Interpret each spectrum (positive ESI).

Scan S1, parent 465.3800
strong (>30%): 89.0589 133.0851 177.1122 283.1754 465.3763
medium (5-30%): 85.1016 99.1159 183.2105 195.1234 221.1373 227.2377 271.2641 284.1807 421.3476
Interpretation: Ion C25H53O7+, likely [M+H]+ of C25H52O7; structure open. (p = 0.99). tR 6.8 min.
Chance of each structure for C25H52O7 [M+H]+: 0.34 CCCCCCCCCCCCCOCCOCCOCCOCCOCCOCCO; 0.13 CC(C)CCCCCCCCCCOCCOCCOCCOCCOCCOCCO; 0.53 none of these
Peak formulas, by exact mass: 465.3763: C25H53O7+ (precursor); 283.1754: C12H27O7+; 271.2641: C17H35O2+; 227.2377: C15H31O+; 195.1234: C8H19O5+; 183.2105: C13H27+; 99.1159: C7H15+; 85.1016: C6H13+

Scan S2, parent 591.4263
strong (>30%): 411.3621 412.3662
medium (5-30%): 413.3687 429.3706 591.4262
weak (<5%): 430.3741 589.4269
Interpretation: Ion C35H59O7+, likely [M+H]+ of C35H58O7; structure open. (p = 0.95). tR 7.1 min.
Chance of each structure for C35H58O7 [M+H]+: 0.47 CCC(CCC(C)C1CCC2C3C(=O)C=C4CC(OC5OC(CO)C(O)C(O)C5O)CCC4(C)C3CCC12C)C(C)C; 0.53 none of these
Peak formulas, by exact mass: 591.4262: C35H59O7+ (precursor); 429.3706: C29H49O2+; 411.3621: C29H47O+

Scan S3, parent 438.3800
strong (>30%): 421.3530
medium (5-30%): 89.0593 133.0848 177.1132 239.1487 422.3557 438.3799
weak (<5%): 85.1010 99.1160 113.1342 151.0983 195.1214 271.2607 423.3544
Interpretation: Ion C23H52NO6+, likely [M+NH4]+ of C23H48O6; structure open. (p = 0.97). tR 6.8 min.
Chance of each structure for C23H48O6 [M+NH4]+: 0.37 2-[2-[2-[2-(2-tridecoxyethoxy)ethoxy]ethoxy]ethoxy]ethanol, CCCCCCCCCCCCCOCCOCCOCCOCCOCCO; 0.03 CCCCCCCCCCC(C)COCCOCCOCCOCCOCCO (in silico); 0.60 none of these
Peak formulas, by exact mass: 438.3799: C23H52NO6+ (precursor); 421.3530: C23H49O6+ (loss of NH3); 239.1487: C10H23O6+

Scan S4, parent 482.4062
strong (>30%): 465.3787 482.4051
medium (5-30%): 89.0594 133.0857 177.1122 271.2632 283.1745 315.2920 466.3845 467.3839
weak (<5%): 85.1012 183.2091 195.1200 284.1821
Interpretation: Ion C25H56NO7+, likely [M+NH4]+ of C25H52O7; structure open. (p = 0.90). tR 6.8 min.
Chance of each structure for C25H52O7 [M+NH4]+: 0.33 CCCCCCCCCCCCCOCCOCCOCCOCCOCCOCCO; 0.15 CC(C)CCCCCCCCCCOCCOCCOCCOCCOCCOCCO; 0.52 none of these
Peak formulas, by exact mass: 482.4051: C25H56NO7+ (precursor); 465.3787: C25H53O7+ (loss of NH3); 283.1745: C12H27O7+

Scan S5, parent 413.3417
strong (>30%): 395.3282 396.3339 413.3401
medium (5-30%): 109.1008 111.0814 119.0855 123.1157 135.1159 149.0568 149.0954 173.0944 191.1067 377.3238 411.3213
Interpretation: Ion formula C28H45O2+; adduct and structure open. (p = 0.98). tR 7.6 min.
Chance of each structure: 0.47 1alpha-hydroxyvitamin D2, C=C1C(=CC=C2CCCC3(C)C2CCC3C(C)C=CC(C)C(C)C)CC(O)CC1O as [M+H]+; 0.05 C=C1C(=CC=C2CCCC3(C)C2CCC3C(C)CCCC(C)C)CC(O)C(=C)C1O as [M+H]+; 0.04 C=C1C(=CC=C2CCCC3(C)C2CCC3C(C)CCCC(C)(C)O)CC(O)CC1(C)O as [M+H-H2O]+; 0.44 none of these
Peak formulas, by exact mass: 413.3401: C28H45O2+ (precursor); 395.3282: C28H43O+ (loss of H2O); 191.1067: C12H15O2+; 149.0954: C10H13O+; 135.1159: C10H15+; 123.1157: C9H15+; 119.0855: C9H11+; 109.1008: C8H13+

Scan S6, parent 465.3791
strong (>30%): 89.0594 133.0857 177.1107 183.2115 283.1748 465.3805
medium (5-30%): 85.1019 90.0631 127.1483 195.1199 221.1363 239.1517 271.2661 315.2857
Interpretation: Ion C25H53O7+, likely [M+H]+ of C25H52O7; structure open. (p = 0.99). tR 6.8 min.
Chance of each structure for C25H52O7 [M+H]+: 0.34 CCCCCCCCCCCCCOCCOCCOCCOCCOCCOCCO; 0.13 CC(C)CCCCCCCCCCOCCOCCOCCOCCOCCOCCO; 0.53 none of these
Peak formulas, by exact mass: 465.3805: C25H53O7+ (precursor); 283.1748: C12H27O7+; 183.2115: C13H27+; 127.1483: C9H19+; 85.1019: C6H13+

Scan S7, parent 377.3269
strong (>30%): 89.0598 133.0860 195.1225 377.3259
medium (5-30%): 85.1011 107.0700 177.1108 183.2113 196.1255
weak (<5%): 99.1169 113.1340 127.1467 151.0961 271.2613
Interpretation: Ion formula C21H45O5+; adduct and structure open. (p = 1.00). tR 6.8 min.
Peak formulas, by exact mass: 377.3259: C21H45O5+ (precursor); 271.2613: C17H35O2+; 195.1225: C8H19O5+; 183.2113: C13H27+; 151.0961: C6H15O4+; 107.0700: C4H11O3+; 99.1169: C7H15+; 85.1011: C6H13+

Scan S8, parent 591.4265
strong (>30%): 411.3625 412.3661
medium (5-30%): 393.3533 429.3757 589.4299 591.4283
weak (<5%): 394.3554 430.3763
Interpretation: Ion C35H59O7+, likely [M+H]+ of C35H58O7; structure open. (p = 0.95). tR 7.1 min.
Chance of each structure for C35H58O7 [M+H]+: 0.47 CCC(CCC(C)C1CCC2C3C(=O)C=C4CC(OC5OC(CO)C(O)C(O)C5O)CCC4(C)C3CCC12C)C(C)C; 0.53 none of these
Peak formulas, by exact mass: 591.4283: C35H59O7+ (precursor); 411.3625: C29H47O+; 393.3533: C29H45+

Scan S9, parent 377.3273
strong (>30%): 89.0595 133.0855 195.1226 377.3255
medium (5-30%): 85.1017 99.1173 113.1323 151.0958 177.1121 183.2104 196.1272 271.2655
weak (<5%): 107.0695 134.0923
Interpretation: Ion C21H45O5+, likely [M+H]+ of C21H44O5; structure open. Class: Organooxygen compounds. (p = 0.98). tR 6.8 min.
Chance of each structure for C21H44O5 [M+H]+: 0.43 2-[2-[2-(2-tridecoxyethoxy)ethoxy]ethoxy]ethanol, CCCCCCCCCCCCCOCCOCCOCCOCCO; 0.05 2-[2-[2-[2-(11-methyldodecoxy)ethoxy]ethoxy]ethoxy]ethanol, CC(C)CCCCCCCCCCOCCOCCOCCOCCO; 0.52 none of these
Peak formulas, by exact mass: 377.3255: C21H45O5+ (precursor); 195.1226: C8H19O5+; 183.2104: C13H27+; 151.0958: C6H15O4+; 113.1323: C8H17+; 107.0695: C4H11O3+; 99.1173: C7H15+; 85.1017: C6H13+

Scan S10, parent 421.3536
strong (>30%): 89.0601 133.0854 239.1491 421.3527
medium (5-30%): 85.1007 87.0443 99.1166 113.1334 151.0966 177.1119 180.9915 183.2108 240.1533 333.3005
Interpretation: Ion C23H49O6+, likely [M+H]+ of C23H48O6; structure open. (p = 0.96). tR 6.8 min.
Chance of each structure for C23H48O6 [M+H]+: 0.46 2-[2-[2-[2-(2-tridecoxyethoxy)ethoxy]ethoxy]ethoxy]ethanol, CCCCCCCCCCCCCOCCOCCOCCOCCOCCO; 0.04 CC(C)CC(C)CC(C)CC(C)COCCOCCOCCOCCOCCO; 0.03 CC(C)CC(C)CCCC(C)CCOCCOCCOCCOCCOCCO; 0.47 none of these
Peak formulas, by exact mass: 421.3527: C23H49O6+ (precursor); 333.3005: C19H41O4+ (loss of C4H8O2); 239.1491: C10H23O6+; 183.2108: C13H27+; 151.0966: C6H15O4+; 99.1166: C7H15+; 87.0443: C4H7O2+; 85.1007: C6H13+

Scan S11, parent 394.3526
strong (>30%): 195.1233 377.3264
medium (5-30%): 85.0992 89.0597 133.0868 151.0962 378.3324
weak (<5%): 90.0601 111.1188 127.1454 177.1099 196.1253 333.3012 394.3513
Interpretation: Ion C21H48NO5+, likely [M+NH4]+ of C21H44O5; structure open. (p = 0.91). tR 6.8 min.
Chance of each structure for C21H44O5 [M+NH4]+: 0.26 2-[2-[2-(2-tridecoxyethoxy)ethoxy]ethoxy]ethanol, CCCCCCCCCCCCCOCCOCCOCCOCCO; 0.03 2-[2-[2-[2-(11-methyldodecoxy)ethoxy]ethoxy]ethoxy]ethanol, CC(C)CCCCCCCCCCOCCOCCOCCOCCO; 0.71 none of these
Peak formulas, by exact mass: 394.3513: C21H48NO5+ (precursor); 377.3264: C21H45O5+ (loss of NH3); 195.1233: C8H19O5+; 151.0962: C6H15O4+

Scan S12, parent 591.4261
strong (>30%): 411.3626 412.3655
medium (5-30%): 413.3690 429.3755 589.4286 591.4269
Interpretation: Ion C35H59O7+, likely [M+H]+ of C35H58O7; structure open. (p = 0.95). tR 7.2 min.
Chance of each structure for C35H58O7 [M+H]+: 0.47 CCC(CCC(C)C1CCC2C3C(=O)C=C4CC(OC5OC(CO)C(O)C(O)C5O)CCC4(C)C3CCC12C)C(C)C; 0.53 none of these
Peak formulas, by exact mass: 591.4269: C35H59O7+ (precursor); 411.3626: C29H47O+

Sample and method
Source: Homo sapiens
Mass spectrometer: maXis
Material: feces
Data set: Danone fermentation study
